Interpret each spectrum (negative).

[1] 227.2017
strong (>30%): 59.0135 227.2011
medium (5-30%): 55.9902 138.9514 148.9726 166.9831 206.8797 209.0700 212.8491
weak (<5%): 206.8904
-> Likely formula C14H28O2 ([M-H]-, ion C14H27O2-). Likely class: Fatty Acyls. tR 688 s. Energy setting: 35.
Annotated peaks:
  m/z 227.2011 C14H27O2- (precursor)
  m/z 59.0135 C2H3O2-
Ranked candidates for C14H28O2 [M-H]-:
  Dodecyl acetate, CCCCCCCCCCCCOC(C)=O (0.11)
  Myristic acid, CCCCCCCCCCCCCC(=O)O (0.10)
  something else (0.79)

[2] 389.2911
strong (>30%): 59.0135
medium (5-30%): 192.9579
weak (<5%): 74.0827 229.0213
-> The ion is C21H41O6-. tR 681 s. Energy setting: 35.
Annotated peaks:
  m/z 59.0135 C2H3O2-

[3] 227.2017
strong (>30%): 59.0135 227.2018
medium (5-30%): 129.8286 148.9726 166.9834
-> Likely formula C14H28O2 ([M-H]-, ion C14H27O2-). Likely class: Fatty Acyls. tR 680 s. Energy setting: 35.
Annotated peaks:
  m/z 227.2018 C14H27O2- (precursor)
  m/z 59.0135 C2H3O2-
Ranked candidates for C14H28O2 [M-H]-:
  Dodecyl acetate, CCCCCCCCCCCCOC(C)=O (0.11)
  Myristic acid, CCCCCCCCCCCCCC(=O)O (0.10)
  something else (0.79)

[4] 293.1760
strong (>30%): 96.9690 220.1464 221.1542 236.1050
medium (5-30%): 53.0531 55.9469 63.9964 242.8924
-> The ion is C17H25O4-. tR 687 s. Energy setting: 35.
Annotated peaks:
  m/z 236.1050 C13H16O4-•
  m/z 221.1542 C14H21O2- (loss of C3H4O2)
  m/z 220.1464 C14H20O2-•

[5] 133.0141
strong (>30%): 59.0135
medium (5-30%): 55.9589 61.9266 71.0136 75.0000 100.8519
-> The ion is C4H5O5-. tR 687 s. Energy setting: 35.
Annotated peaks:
  m/z 71.0136 C3H3O2- (loss of CH2O3)
  m/z 59.0135 C2H3O2- (loss of C2H2O3)

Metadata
Source: Vibrio cholerae
Instrument: Thermo Fusion Orbitrap
Run details: strain: N16961 background; material: bacterial cells; method: hilic neg
Data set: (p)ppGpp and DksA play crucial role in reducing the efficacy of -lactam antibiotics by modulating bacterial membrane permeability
